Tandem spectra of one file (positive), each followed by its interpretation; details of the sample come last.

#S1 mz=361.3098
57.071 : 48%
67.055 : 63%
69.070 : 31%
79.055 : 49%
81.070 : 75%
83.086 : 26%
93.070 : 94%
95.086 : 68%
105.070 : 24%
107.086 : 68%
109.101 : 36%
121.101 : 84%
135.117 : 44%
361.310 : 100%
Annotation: Composition C24H41O2+; not identified further. Likely class: Fatty Acyls. Retention time: 5.1 min.

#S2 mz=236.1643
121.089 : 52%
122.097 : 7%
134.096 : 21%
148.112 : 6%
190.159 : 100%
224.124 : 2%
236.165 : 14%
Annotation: Ion C14H22NO2+, likely [M+H]+ of C14H21NO2; structure open. Likely class: Carboxylic acids and derivatives. Retention time: 5.1 min.
Structure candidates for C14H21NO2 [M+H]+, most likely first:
- 2-(2,6-dimethylanilino)-4-methylpentanoic acid, Cc1cccc(C)c1NC(CC(C)C)C(=O)O, p=0.11
- 2-(3,5-dimethylanilino)-4-methylpentanoic acid, Cc1cc(C)cc(NC(CC(C)C)C(=O)O)c1, p=0.06
- other, p=0.83

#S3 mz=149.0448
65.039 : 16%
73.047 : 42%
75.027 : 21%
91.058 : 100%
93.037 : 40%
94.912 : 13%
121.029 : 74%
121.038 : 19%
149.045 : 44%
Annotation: Not annotated. Retention time: 5.1 min.

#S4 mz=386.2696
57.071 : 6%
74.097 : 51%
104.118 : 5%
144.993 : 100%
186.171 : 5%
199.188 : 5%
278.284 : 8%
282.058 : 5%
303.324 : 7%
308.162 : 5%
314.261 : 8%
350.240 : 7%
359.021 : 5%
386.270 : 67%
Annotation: Composition C19H41NNaO3S+; not identified further. This ion alone may not settle the call. Retention time: 5.1 min.

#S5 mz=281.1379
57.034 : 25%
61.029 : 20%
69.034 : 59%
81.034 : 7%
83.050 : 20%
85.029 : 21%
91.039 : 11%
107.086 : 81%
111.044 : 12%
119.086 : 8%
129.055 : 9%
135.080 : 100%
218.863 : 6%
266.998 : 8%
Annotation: Composition C15H21O5+; not identified further. Retention time: 5.2 min.
Structure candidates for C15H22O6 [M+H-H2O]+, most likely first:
- Cc1ccc(C2OC(CO)C(O)C(C(O)CO)O2)cc1C, p=0.27
- Cc1ccc(C2OCC(O)C(C(O)C(O)CO)O2)cc1C, p=0.09
- Cc1ccc(C2OCC(O)C(C(O)C(O)CO)O2)c(C)c1, p=0.07
- other, p=0.57

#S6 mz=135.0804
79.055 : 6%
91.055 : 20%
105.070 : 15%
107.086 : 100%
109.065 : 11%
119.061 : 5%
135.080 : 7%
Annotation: Composition C9H11O+; not identified further. Likely class: Benzene and substituted derivatives. Retention time: 5.2 min.

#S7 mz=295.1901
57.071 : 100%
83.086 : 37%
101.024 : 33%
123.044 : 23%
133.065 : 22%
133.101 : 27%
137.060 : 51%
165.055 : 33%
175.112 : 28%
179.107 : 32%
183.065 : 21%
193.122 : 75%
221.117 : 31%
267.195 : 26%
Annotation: Composition C17H27O4+; not identified further. Retention time: 5.2 min.
Structure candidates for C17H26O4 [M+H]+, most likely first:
- CC(C)(C)C1=CC(O)(CCC(=O)O)C=C(C(C)(C)C)C1=O, p=0.14
- other, p=0.86

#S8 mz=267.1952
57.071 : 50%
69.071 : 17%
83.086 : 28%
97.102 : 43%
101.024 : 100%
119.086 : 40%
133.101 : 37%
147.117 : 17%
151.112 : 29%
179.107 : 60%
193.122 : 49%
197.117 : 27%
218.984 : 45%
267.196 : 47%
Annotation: Composition C16H27O3+; not identified further. Retention time: 5.2 min.

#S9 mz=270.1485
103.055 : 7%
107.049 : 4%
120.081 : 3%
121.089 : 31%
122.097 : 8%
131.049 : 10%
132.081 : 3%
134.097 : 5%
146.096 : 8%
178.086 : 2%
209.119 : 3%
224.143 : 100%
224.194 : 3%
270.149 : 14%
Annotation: Ion C17H20NO2+, likely [M+H]+ of C17H19NO2; structure open. Retention time: 5.2 min.
Structure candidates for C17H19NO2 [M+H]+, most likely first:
- Cc1cc(C)cc(NC(Cc2ccccc2)C(=O)O)c1 (in silico), p=0.12
- 2-(3,4-dimethylanilino)-3-phenylpropanoic acid, Cc1ccc(NC(Cc2ccccc2)C(=O)O)cc1C, p=0.03
- 2-(2,6-dimethylanilino)-3-phenylpropanoic acid, Cc1cccc(C)c1NC(Cc1ccccc1)C(=O)O, p=0.03
- other, p=0.82

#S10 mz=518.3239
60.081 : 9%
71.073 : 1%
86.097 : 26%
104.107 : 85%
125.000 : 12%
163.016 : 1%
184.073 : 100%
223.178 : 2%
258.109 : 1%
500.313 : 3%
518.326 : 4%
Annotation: Fragments are those of a lysophosphatidylcholine. Mass fits LPC 18:3, C26H48NO7P, as [M+H]+. Retention time: 5.2 min.

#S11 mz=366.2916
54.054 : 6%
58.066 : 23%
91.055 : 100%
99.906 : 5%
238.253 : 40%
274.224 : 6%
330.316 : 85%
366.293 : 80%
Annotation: Ion C23H41ClN+, likely [M+H]+ of C23H40ClN; structure open. Likely class: Benzene and substituted derivatives. Retention time: 5.3 min.

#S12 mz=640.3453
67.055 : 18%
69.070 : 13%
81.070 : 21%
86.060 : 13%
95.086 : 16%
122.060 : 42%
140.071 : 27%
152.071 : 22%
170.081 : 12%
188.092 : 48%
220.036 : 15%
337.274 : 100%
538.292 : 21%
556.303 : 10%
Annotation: Ion C29H55NO12P+, likely [M+H]+ of C29H54NO12P; structure open. Retention time: 5.3 min.
Structure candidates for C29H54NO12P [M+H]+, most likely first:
- CCCCCC=CCC=CCCCCCCCC(=O)OCC(O)COP(=O)(O)OCCNCC1(O)OCC(O)C(O)C1O, p=0.39
- CCCCCC=CCC=CCCCCCCCC(=O)OC(CO)COP(=O)(O)OCCNCC1(O)OCC(O)C(O)C1O, p=0.27
- Hexosyl LPE 18:2, CCCCCC=CCC=CCCCCCCCC(=O)OC(CO)COP(=O)(O)OCCNC1OC(CO)C(O)C(O)C1O, p=0.06
- other, p=0.28

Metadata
The study covers: Botrytis cinerea, Bacillus subtilis
Acquired on: Q Exactive HF
This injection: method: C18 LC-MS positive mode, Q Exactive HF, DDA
Title: Botrytis-Bacillus - Interaction
Tags: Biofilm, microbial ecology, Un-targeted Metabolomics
